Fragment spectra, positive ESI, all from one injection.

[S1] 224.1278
224.127, 100 = precursor
206.117, 16 = C12H16NO2+ (loss of H2O)
206.044, 9
200.091, 14
183.101, 8 = C10H15O3+ (loss of C2H3N)
182.081, 37 = C9H12NO3+ (loss of C3H6)
180.065, 9 = C9H10NO3+ (loss of C3H8)
178.085, 12 = C10H12NO2+ (loss of C2H6O)
178.049, 32
165.054, 6 = C9H9O3+ (loss of C3H9N)
164.107, 5 = C10H14NO+ (loss of C2H4O2)
164.070, 8 = C9H10NO2+ (loss of C3H8O)
162.054, 56 = C9H8NO2+ (loss of C3H10O)
154.086, 24 = C8H12NO2+ (loss of C4H6O)
150.054, 5 = C8H8NO2+ (loss of C4H10O)
138.018, 5 = C6H4NO3+ (loss of C6H14)
136.075, 55 = C8H10NO+ (loss of C4H8O2)
119.049, 9 = C8H7O+ (loss of C4H11NO2)
110.060, 6 = C6H8NO+ (loss of C6H10O2)
105.033, 6 = C7H5O+ (loss of C5H13NO2)
87.044, 8 = C4H7O2+ (loss of C8H11NO)
60.045, 36 = C2H6NO+ (loss of C10H12O2)
ID: The ion is C12H18NO3+. Confidence 1.00. Observed at 12.3 min.

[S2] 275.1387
275.139, 8 = precursor
189.788, 4
144.065, 9 = C6H10NO3+ (loss of C9H9N)
144.045, 16 = C9H6NO+ (loss of C6H13NO2)
132.101, 20 = C6H14NO2+ (loss of C9H5NO)
116.071, 15 = C5H10NO2+ (loss of C10H9NO)
91.878, 5
86.097, 38 = C5H12N+ (loss of C10H7NO3)
82.909, 3
78.965, 3
74.061, 27 = C3H8NO+
70.066, 100 = C4H8N+
66.077, 3
60.064, 3
ID: The ion is C15H19N2O3+. Confidence 0.97. Observed at 12.2 min.

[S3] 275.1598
144.065, 20 = C6H10NO3+ (loss of C6H13NO2)
144.044, 4
132.102, 73 = C6H14NO2+ (loss of C6H9NO3)
126.055, 4
116.071, 35 = C5H10NO2+ (loss of C7H13NO3)
98.061, 2
86.097, 100 = C5H12N+ (loss of C7H11NO5)
74.061, 72 = C3H8NO+
70.066, 2
56.050, 2
ID: Likely formula C12H22N2O5 ([M+H]+, ion C12H23N2O5+). Confidence 1.00. Observed at 12.5 min.

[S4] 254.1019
254.100, 3 = precursor
236.110, 3
212.091, 3
208.095, 4
206.261, 2
206.118, 3
168.064, 3
157.049, 100 = C7H9O4+ (loss of C5H7NO)
139.039, 13 = C7H7O3+ (loss of C5H9NO2)
127.053, 3
120.080, 5 = C8H10N+ (loss of C4H6O5)
113.978, 2
111.044, 7 = C6H7O2+ (loss of C6H9NO3)
110.848, 2
98.060, 12 = C5H8NO+ (loss of C7H8O4)
87.044, 4 = C4H7O2+ (loss of C8H9NO3)
86.097, 3
81.034, 4
69.034, 9 = C4H5O+ (loss of C8H11NO4)
ID: Tentative composition C12H16NO5+. Confidence 0.61. Observed at 12.4 min.

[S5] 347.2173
218.063, 8
174.112, 15 = C8H16NO3+ (loss of C8H15NO3)
156.101, 12 = C8H14NO2+ (loss of C8H17NO4)
132.102, 28 = C6H14NO2+
128.107, 100 = C7H14NO+
86.097, 33 = C5H12N+
ID: The ion is C16H31N2O6+. Confidence 1.00. Observed at 12.3 min.
Ranked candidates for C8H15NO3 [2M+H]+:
N-acetyl-l-leucine, CC(=O)NC(CC(C)C)C(=O)O (30%)
N-Acetyl-allo-isoleucine, CCC(C)C(NC(C)=O)C(=O)O (5%)
N-acetyl-d-norleucine, CCCCC(NC(C)=O)C(=O)O (4%)
none of these (61%)

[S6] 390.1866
267.062, 3
243.133, 24 = C11H19N2O4+ (loss of C5H9NO4)
241.081, 11 = C10H13N2O5+ (loss of C6H15NO3)
225.123, 4
213.086, 5 = C9H13N2O4+ (loss of C7H15NO4)
211.070, 3
199.071, 14 = C8H11N2O4+ (loss of C8H17NO4)
197.128, 36 = C10H17N2O2+ (loss of C6H11NO6)
132.102, 20 = C6H14NO2+
130.049, 23 = C5H8NO3+
129.066, 6 = C5H9N2O2+
112.039, 21 = C5H6NO2+
102.055, 100 = C4H8NO2+
91.878, 3
86.097, 29 = C5H12N+
84.045, 17 = C4H6NO+
60.045, 10 = C2H6NO+
57.071, 2
ID: Likely formula C16H27N3O8 ([M+H]+, ion C16H28N3O8+). Confidence 0.99. Observed at 12.7 min.

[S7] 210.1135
210.112, 5 = precursor
192.138, 2
192.011, 11
168.102, 6 = C9H14NO2+ (loss of C2H2O)
164.016, 5
151.075, 100 = C9H11O2+ from *CCc1ccc(O)c(OC)c1
121.084, 3
119.049, 5 = C8H7O+ (loss of C3H9NO2)
91.054, 3 = C7H7+ benzyl/tropylium
ID: C11H15NO3, [M+H]+, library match (level 2). SMILES COc1cc(CCNC(C)=O)ccc1O. Observed at 12.3 min.

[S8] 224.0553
206.117, 9
206.045, 3
200.092, 7
183.101, 4
182.080, 19
180.065, 16 = C9H10NO3+ (loss of CO2)
178.085, 5
178.049, 7 = C9H8NO3+ (loss of CH2O2)
165.054, 5 = C9H9O3+ (loss of CHNO2)
164.070, 4
162.054, 100 = C9H8NO2+ (loss of CH2O3)
156.028, 3
154.086, 10
150.055, 6 = C8H8NO2+ (loss of C2H2O3)
138.018, 13 = C6H4NO3+ (loss of C4H6O2)
136.075, 27 = C8H10NO+ (loss of C2O4)
119.049, 3
110.060, 3
105.034, 2
87.044, 11 = C4H7O2+ (loss of C6H3NO3)
60.045, 21 = C2H6NO+ (loss of C8H4O4)
ID: Likely formula C10H9NO5 ([M+H]+, ion C10H10NO5+). Confidence 0.86. Observed at 12.2 min.

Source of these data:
Organism or sample type: Streptomyces coelicolor
MS platform: Diones UltiMate 3000
Preparation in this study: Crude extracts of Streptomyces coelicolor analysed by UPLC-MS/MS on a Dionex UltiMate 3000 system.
Title: Streptomyces data August 2019
Keywords: Streptomyces
